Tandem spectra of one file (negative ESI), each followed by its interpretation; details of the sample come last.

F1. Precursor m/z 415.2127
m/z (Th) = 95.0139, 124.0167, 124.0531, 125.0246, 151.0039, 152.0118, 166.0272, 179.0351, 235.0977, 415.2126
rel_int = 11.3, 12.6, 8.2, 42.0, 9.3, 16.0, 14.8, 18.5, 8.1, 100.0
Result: Ion formula C24H31O6-; adduct and structure open. Collision energy 27.5.
Annotated peaks: m/z 95.0139 C5H3O2- | m/z 124.0167 C6H4O3-• | m/z 124.0531 C7H8O2-• | m/z 125.0246 C6H5O3- | m/z 152.0118 C7H4O4-• | m/z 166.0272 C8H6O4-• | m/z 179.0351 C9H7O4- | m/z 235.0977 C13H15O4- | m/z 415.2126 C24H31O6- precursor

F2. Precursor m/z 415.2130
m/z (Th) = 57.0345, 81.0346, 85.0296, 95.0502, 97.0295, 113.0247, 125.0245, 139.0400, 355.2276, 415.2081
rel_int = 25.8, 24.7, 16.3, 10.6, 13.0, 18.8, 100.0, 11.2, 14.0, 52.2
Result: Ion formula C24H31O6-; adduct and structure open. Collision energy 27.5.
Annotated peaks: m/z 57.0345 C3H5O- | m/z 81.0346 C5H5O- | m/z 85.0296 C4H5O2- | m/z 95.0502 C6H7O- | m/z 97.0295 C5H5O2- | m/z 113.0247 C5H5O3- | m/z 125.0245 C6H5O3- | m/z 139.0400 C7H7O3-

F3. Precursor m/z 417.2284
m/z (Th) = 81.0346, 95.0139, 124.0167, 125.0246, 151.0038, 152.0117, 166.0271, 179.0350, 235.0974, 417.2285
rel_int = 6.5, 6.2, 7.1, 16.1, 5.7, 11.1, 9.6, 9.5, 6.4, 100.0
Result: Ion formula C24H33O6-; adduct and structure open. Collision energy 27.5.
Annotated peaks: m/z 81.0346 C5H5O- | m/z 95.0139 C5H3O2- | m/z 124.0167 C6H4O3-• | m/z 125.0246 C6H5O3- | m/z 152.0117 C7H4O4-• | m/z 166.0271 C8H6O4-• | m/z 179.0350 C9H7O4- | m/z 235.0974 C13H15O4- | m/z 417.2285 C24H33O6- precursor

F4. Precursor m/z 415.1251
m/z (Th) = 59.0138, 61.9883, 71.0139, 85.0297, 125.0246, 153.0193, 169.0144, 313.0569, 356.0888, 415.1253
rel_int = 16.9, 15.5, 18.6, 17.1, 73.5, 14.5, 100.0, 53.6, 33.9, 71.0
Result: Ion formula C18H23O11-; adduct and structure open. Collision energy 27.5.
Annotated peaks: m/z 59.0138 C2H3O2- | m/z 71.0139 C3H3O2- | m/z 85.0297 C4H5O2- | m/z 125.0246 C6H5O3- | m/z 153.0193 C7H5O4- | m/z 169.0144 C7H5O5- | m/z 313.0569 C13H13O9- | m/z 415.1253 C18H23O11- precursor

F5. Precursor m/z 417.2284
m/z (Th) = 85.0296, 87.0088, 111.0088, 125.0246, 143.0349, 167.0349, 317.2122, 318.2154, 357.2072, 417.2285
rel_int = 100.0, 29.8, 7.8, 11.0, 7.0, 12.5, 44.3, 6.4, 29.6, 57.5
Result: Ion formula C24H33O6-; adduct and structure open. Collision energy 27.5.
Annotated peaks: m/z 85.0296 C4H5O2- | m/z 87.0088 C3H3O3- | m/z 111.0088 C5H3O3- | m/z 125.0246 C6H5O3- | m/z 143.0349 C6H7O4- | m/z 167.0349 C8H7O4- | m/z 317.2122 C20H29O3- | m/z 357.2072 C22H29O4- (loss of C2H4O2) | m/z 417.2285 C24H33O6- precursor

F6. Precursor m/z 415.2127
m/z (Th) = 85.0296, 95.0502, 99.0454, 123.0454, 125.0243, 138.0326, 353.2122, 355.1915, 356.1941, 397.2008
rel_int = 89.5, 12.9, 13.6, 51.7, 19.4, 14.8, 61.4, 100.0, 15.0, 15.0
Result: Ion formula C24H31O6-; adduct and structure open. Collision energy 27.5.
Annotated peaks: m/z 85.0296 C4H5O2- | m/z 95.0502 C6H7O- | m/z 99.0454 C5H7O2- | m/z 123.0454 C7H7O2- | m/z 125.0243 C6H5O3- | m/z 138.0326 C7H6O3-• | m/z 353.2122 C23H29O3- (loss of CH2O3) | m/z 355.1915 C22H27O4- (loss of C2H4O2)

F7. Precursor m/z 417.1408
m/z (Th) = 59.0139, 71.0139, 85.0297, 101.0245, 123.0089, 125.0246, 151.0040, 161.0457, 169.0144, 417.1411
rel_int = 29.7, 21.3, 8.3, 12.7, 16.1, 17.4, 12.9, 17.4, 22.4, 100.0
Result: Ion formula C18H25O11-; adduct and structure open. Likely class: Fatty Acyls. Collision energy 27.5.
Annotated peaks: m/z 59.0139 C2H3O2- | m/z 71.0139 C3H3O2- | m/z 85.0297 C4H5O2- | m/z 101.0245 C4H5O3- | m/z 125.0246 C6H5O3- | m/z 161.0457 C6H9O5- | m/z 169.0144 C7H5O5- | m/z 417.1411 C18H25O11- precursor

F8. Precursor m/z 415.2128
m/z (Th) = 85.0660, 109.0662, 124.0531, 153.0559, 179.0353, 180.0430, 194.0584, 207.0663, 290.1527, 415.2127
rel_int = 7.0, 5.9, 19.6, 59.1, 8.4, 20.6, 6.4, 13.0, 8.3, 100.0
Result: Ion formula C24H31O6-; adduct and structure open. Collision energy 27.5.
Annotated peaks: m/z 85.0660 C5H9O- | m/z 109.0662 C7H9O- | m/z 124.0531 C7H8O2-• | m/z 153.0559 C8H9O3- | m/z 179.0353 C9H7O4- | m/z 180.0430 C9H8O4-• | m/z 194.0584 C10H10O4-• | m/z 207.0663 C11H11O4- | m/z 290.1527 C17H22O4-• | m/z 415.2127 C24H31O6- precursor

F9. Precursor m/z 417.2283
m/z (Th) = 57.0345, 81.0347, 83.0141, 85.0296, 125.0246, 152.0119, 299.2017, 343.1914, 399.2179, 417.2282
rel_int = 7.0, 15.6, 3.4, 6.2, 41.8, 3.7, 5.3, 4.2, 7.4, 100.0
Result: Ion formula C24H33O6-; adduct and structure open. Collision energy 27.5.
Annotated peaks: m/z 57.0345 C3H5O- | m/z 81.0347 C5H5O- | m/z 83.0141 C4H3O2- | m/z 85.0296 C4H5O2- | m/z 125.0246 C6H5O3- | m/z 299.2017 C20H27O2- | m/z 343.1914 C21H27O4- (loss of C3H6O2) | m/z 399.2179 C24H31O5- (loss of H2O) | m/z 417.2282 C24H33O6- precursor

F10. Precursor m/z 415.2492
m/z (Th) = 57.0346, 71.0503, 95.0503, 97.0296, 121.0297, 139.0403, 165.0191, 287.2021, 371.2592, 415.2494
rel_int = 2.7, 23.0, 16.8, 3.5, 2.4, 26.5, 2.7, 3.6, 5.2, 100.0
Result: Ion formula C25H35O5-; adduct and structure open. Collision energy 27.5.
Annotated peaks: m/z 57.0346 C3H5O- | m/z 71.0503 C4H7O- | m/z 95.0503 C6H7O- | m/z 97.0296 C5H5O2- | m/z 121.0297 C7H5O2- | m/z 139.0403 C7H7O3- | m/z 165.0191 C8H5O4- | m/z 287.2021 C19H27O2- | m/z 371.2592 C24H35O3- (loss of CO2) | m/z 415.2494 C25H35O5- precursor

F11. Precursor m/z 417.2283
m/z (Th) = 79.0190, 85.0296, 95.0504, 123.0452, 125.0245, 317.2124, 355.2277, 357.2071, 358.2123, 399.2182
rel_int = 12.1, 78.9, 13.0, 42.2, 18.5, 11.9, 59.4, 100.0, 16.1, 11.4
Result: Ion formula C24H33O6-; adduct and structure open. Collision energy 27.5.
Annotated peaks: m/z 79.0190 C5H3O- | m/z 85.0296 C4H5O2- | m/z 95.0504 C6H7O- | m/z 123.0452 C7H7O2- | m/z 125.0245 C6H5O3- | m/z 317.2124 C20H29O3- | m/z 355.2277 C23H31O3- (loss of CH2O3) | m/z 357.2071 C22H29O4- (loss of C2H4O2) | m/z 399.2182 C24H31O5- (loss of H2O)

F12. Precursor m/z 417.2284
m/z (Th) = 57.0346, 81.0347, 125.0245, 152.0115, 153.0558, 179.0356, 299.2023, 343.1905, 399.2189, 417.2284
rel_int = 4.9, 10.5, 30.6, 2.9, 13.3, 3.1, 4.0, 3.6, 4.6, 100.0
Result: Ion formula C24H33O6-; adduct and structure open. Collision energy 27.5.
Annotated peaks: m/z 57.0346 C3H5O- | m/z 81.0347 C5H5O- | m/z 125.0245 C6H5O3- | m/z 153.0558 C8H9O3- | m/z 179.0356 C9H7O4- | m/z 299.2023 C20H27O2- | m/z 399.2189 C24H31O5- (loss of H2O) | m/z 417.2284 C24H33O6- precursor

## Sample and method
Organism listed for the study: Syzygium hancei
Acquired on: Q Exactive
Data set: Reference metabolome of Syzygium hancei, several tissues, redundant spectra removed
